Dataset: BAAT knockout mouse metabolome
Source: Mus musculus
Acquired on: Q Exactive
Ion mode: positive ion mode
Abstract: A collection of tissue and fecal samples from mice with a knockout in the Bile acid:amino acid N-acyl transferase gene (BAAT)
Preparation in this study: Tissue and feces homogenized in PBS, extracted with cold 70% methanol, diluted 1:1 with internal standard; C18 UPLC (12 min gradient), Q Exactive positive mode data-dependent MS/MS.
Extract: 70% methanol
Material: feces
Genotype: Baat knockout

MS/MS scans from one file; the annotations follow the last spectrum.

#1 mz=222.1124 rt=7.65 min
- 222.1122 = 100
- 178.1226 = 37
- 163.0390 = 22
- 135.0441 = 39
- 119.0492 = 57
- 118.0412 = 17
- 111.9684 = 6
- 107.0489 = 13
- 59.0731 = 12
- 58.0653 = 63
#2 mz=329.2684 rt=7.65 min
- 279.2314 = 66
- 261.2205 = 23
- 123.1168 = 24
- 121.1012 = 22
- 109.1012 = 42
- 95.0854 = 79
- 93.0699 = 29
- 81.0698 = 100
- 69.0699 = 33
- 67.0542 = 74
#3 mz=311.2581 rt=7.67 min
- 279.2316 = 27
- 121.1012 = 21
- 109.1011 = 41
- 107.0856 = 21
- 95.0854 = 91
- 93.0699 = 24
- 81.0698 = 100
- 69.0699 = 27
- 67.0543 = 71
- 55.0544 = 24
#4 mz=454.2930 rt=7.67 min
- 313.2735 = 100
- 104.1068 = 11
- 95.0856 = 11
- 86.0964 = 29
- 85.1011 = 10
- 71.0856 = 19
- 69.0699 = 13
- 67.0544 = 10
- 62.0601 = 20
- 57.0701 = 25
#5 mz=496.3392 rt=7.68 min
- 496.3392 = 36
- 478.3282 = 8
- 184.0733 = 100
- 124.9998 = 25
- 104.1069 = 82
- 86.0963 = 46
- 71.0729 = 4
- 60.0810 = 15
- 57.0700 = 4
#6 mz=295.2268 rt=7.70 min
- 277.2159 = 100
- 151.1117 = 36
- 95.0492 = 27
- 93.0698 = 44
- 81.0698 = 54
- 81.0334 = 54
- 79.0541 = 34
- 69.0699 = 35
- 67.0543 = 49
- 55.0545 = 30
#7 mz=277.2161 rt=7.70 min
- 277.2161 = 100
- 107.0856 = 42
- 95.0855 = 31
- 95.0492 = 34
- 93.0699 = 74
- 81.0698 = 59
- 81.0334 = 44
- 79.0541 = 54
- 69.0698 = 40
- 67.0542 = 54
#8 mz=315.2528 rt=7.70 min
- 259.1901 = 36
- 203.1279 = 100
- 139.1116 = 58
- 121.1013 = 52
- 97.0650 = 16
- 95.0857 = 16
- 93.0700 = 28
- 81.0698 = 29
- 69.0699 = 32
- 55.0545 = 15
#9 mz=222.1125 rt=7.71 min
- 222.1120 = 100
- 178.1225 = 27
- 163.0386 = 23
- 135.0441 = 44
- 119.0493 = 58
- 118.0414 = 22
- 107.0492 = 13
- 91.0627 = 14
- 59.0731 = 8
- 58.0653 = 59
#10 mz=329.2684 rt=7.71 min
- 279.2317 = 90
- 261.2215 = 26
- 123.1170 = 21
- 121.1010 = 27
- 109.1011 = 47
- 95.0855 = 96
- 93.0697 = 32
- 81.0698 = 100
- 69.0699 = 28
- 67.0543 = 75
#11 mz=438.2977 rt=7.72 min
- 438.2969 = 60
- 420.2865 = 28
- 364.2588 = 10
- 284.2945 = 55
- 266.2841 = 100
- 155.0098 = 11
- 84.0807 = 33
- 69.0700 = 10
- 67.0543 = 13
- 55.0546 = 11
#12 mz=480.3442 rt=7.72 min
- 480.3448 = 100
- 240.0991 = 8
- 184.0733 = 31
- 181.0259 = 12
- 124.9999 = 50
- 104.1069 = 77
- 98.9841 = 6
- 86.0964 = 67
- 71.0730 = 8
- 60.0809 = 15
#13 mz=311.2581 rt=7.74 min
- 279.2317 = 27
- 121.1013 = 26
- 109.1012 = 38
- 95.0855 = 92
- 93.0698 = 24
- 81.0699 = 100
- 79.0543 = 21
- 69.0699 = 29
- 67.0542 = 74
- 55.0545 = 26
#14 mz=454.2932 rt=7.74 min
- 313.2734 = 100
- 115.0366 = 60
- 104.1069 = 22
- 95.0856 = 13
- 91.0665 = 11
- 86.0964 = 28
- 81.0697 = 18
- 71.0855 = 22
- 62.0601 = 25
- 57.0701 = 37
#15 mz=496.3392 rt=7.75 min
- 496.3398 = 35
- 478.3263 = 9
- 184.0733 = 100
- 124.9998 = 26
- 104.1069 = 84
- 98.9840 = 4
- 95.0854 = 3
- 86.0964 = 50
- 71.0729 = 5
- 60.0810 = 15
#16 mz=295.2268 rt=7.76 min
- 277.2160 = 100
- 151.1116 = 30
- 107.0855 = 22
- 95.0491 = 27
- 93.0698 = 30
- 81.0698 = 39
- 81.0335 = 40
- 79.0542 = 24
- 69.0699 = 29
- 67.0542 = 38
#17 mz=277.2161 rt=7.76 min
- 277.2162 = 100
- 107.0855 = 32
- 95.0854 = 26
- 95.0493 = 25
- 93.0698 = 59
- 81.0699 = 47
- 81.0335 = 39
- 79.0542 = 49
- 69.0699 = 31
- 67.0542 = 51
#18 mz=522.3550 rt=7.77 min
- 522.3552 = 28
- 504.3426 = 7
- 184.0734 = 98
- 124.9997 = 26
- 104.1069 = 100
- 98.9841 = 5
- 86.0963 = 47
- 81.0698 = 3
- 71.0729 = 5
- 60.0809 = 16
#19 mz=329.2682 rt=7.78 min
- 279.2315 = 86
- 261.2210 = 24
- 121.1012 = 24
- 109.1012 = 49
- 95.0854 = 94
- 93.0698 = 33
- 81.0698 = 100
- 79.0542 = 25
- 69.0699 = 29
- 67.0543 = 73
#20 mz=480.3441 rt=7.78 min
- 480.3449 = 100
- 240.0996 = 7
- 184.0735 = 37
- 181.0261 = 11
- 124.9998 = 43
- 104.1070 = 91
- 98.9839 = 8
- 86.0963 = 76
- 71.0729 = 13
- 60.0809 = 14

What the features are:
1 (222.1124): Composition C12H16NO3+; not identified further.
Peak formulas, by exact mass: 222.1122 precursor; 178.1226 C11H16NO+ loss of CO2; 163.0390 C9H7O3+ loss of C3H9N; 135.0441 C8H7O2+ loss of C4H9NO; 119.0492 C8H7O+; 118.0412 C8H6O+•; 107.0489 C7H7O+; 58.0653 C3H8N+
2 (329.2684): Ion C19H37O4+, likely [M+H]+ of C19H36O4; structure open.
Peak formulas, by exact mass: 279.2314 C18H31O2+ loss of CH6O2; 261.2205 C18H29O+ loss of CH8O3; 123.1168 C9H15+; 121.1012 C9H13+; 109.1012 C8H13+; 95.0854 C7H11+; 93.0699 C7H9+; 81.0698 C6H9+; 69.0699 C5H9+; 67.0542 C5H7+
3 (311.2581): Composition C19H35O3+; not identified further. Class: Fatty Acyls.
Peak formulas, by exact mass: 279.2316 C18H31O2+ loss of CH4O; 121.1012 C9H13+; 109.1011 C8H13+; 107.0856 C8H11+; 95.0854 C7H11+; 93.0699 C7H9+; 81.0698 C6H9+; 69.0699 C5H9+; 67.0543 C5H7+; 55.0544 C4H7+
4 (454.2930): [M+H]+ of LPE 16:0, C21H44NO7P (rule-based lipid annotation). The spectrum gives chain length, not branching or attachment site.
Peak formulas, by exact mass: 313.2735 C19H37O3+; 95.0856 C7H11+; 85.1011 C6H13+; 71.0856 C5H11+; 69.0699 C5H9+; 67.0544 C5H7+; 62.0601 C2H8NO+; 57.0701 C4H9+
5 (496.3392): Fragments are those of a lysophosphatidylcholine. Mass fits LPC 16:0, C24H50NO7P, as [M+H]+.
Peak formulas, by exact mass: 496.3392 precursor; 478.3282 C24H49NO6P+ loss of H2O; 184.0733 C5H15NO4P+; 124.9998 C2H6O4P+; 104.1069 C5H14NO+; 86.0963 C5H12N+; 60.0810 C3H10N+
6 (295.2268): Composition C18H31O3+; not identified further.
Peak formulas, by exact mass: 277.2159 C18H29O2+ loss of H2O; 151.1117 C10H15O+; 95.0492 C6H7O+; 93.0698 C7H9+; 81.0698 C6H9+; 81.0334 C5H5O+; 79.0541 C6H7+; 69.0699 C5H9+; 67.0543 C5H7+; 55.0545 C4H7+
7 (277.2161): Composition C18H29O2+; not identified further.
Peak formulas, by exact mass: 277.2161 precursor; 107.0856 C8H11+; 95.0855 C7H11+; 95.0492 C6H7O+; 93.0699 C7H9+; 81.0698 C6H9+; 81.0334 C5H5O+; 79.0541 C6H7+; 69.0698 C5H9+; 67.0542 C5H7+
8 (315.2528): Level 2: Dibutyl sebacate | C18H34O4 | [M+H]+ | CCCCOC(=O)CCCCCCCCC(=O)OCCCC. Belongs to Lipids and lipid-like molecules > Fatty Acyls.
Peak formulas, by exact mass: 259.1901 C14H27O4+ loss of C4H8; 203.1279 C10H19O4+; 139.1116 C9H15O+; 121.1013 C9H13+; 97.0650 C6H9O+; 95.0857 C7H11+; 93.0700 C7H9+; 81.0698 C6H9+; 69.0699 C5H9+; 55.0545 C4H7+
9 (222.1125): Composition C12H16NO3+; not identified further.
Peak formulas, by exact mass: 222.1120 precursor; 178.1225 C11H16NO+ loss of CO2; 163.0386 C9H7O3+ loss of C3H9N; 135.0441 C8H7O2+ loss of C4H9NO; 119.0493 C8H7O+; 118.0414 C8H6O+•; 107.0492 C7H7O+; 58.0653 C3H8N+
10 (329.2684): Ion C19H37O4+, likely [M+H]+ of C19H36O4; structure open.
Peak formulas, by exact mass: 279.2317 C18H31O2+ loss of CH6O2; 261.2215 C18H29O+ loss of CH8O3; 123.1170 C9H15+; 121.1010 C9H13+; 109.1011 C8H13+; 95.0855 C7H11+; 93.0697 C7H9+; 81.0698 C6H9+; 69.0699 C5H9+; 67.0543 C5H7+
11 (438.2977): Level 3: C21H44NO6P | [M+H]+ | LPE O-16:1 or isomer. Compound class: ether lysophosphatidylethanolamine.
Peak formulas, by exact mass: 438.2969 precursor; 420.2865 C21H43NO5P+ loss of H2O; 284.2945 C18H38NO+; 266.2841 C18H36N+; 155.0098 C3H8O5P+; 84.0807 C5H10N+
12 (480.3442): Composition C24H51NO6P+; not identified further. Class: Glycerophospholipids. Estimated probability 1.00.
Peak formulas, by exact mass: 480.3448 precursor; 240.0991 C8H19NO5P+; 184.0733 C5H15NO4P+; 181.0259 C5H10O5P+; 124.9999 C2H6O4P+; 104.1069 C5H14NO+; 98.9841 H4O4P+; 86.0964 C5H12N+; 60.0809 C3H10N+
13 (311.2581): Composition C19H35O3+; not identified further. Class: Fatty Acyls. Estimated probability 1.00.
Peak formulas, by exact mass: 279.2317 C18H31O2+ loss of CH4O; 121.1013 C9H13+; 109.1012 C8H13+; 95.0855 C7H11+; 93.0698 C7H9+; 81.0699 C6H9+; 79.0543 C6H7+; 69.0699 C5H9+; 67.0542 C5H7+; 55.0545 C4H7+
14 (454.2932): lysophosphatidylethanolamine; LPE 16:0; C21H44NO7P; [M+H]+.
Peak formulas, by exact mass: 313.2734 C19H37O3+; 95.0856 C7H11+; 81.0697 C6H9+; 71.0855 C5H11+; 62.0601 C2H8NO+; 57.0701 C4H9+
15 (496.3392): [M+H]+ of LPC 16:0, C24H50NO7P (rule-based lipid annotation).
Peak formulas, by exact mass: 496.3398 precursor; 184.0733 C5H15NO4P+; 124.9998 C2H6O4P+; 104.1069 C5H14NO+; 86.0964 C5H12N+; 60.0810 C3H10N+
16 (295.2268): Composition C18H31O3+; not identified further.
Peak formulas, by exact mass: 277.2160 C18H29O2+ loss of H2O; 151.1116 C10H15O+; 107.0855 C8H11+; 95.0491 C6H7O+; 93.0698 C7H9+; 81.0698 C6H9+; 81.0335 C5H5O+; 79.0542 C6H7+; 69.0699 C5H9+; 67.0542 C5H7+
17 (277.2161): Composition C18H29O2+; not identified further. Estimated probability 1.00.
Peak formulas, by exact mass: 277.2162 precursor; 107.0855 C8H11+; 95.0854 C7H11+; 95.0493 C6H7O+; 93.0698 C7H9+; 81.0699 C6H9+; 81.0335 C5H5O+; 79.0542 C6H7+; 69.0699 C5H9+; 67.0542 C5H7+
18 (522.3550): [M+H]+ of LPC 18:1, C26H52NO7P (rule-based lipid annotation).
Peak formulas, by exact mass: 522.3552 precursor; 184.0734 C5H15NO4P+; 124.9997 C2H6O4P+; 104.1069 C5H14NO+; 98.9841 H4O4P+; 86.0963 C5H12N+; 60.0809 C3H10N+
19 (329.2682): Ion C19H37O4+, likely [M+H]+ of C19H36O4; structure open. Estimated probability 0.87.
Peak formulas, by exact mass: 279.2315 C18H31O2+ loss of CH6O2; 261.2210 C18H29O+ loss of CH8O3; 121.1012 C9H13+; 109.1012 C8H13+; 95.0854 C7H11+; 93.0698 C7H9+; 81.0698 C6H9+; 79.0542 C6H7+; 69.0699 C5H9+; 67.0543 C5H7+
20 (480.3441): Composition C24H51NO6P+; not identified further. Class: Glycerophospholipids.
Peak formulas, by exact mass: 480.3449 precursor; 240.0996 C8H19NO5P+; 184.0735 C5H15NO4P+; 181.0261 C5H10O5P+; 124.9998 C2H6O4P+; 104.1070 C5H14NO+; 98.9839 H4O4P+; 86.0963 C5H12N+; 60.0809 C3H10N+
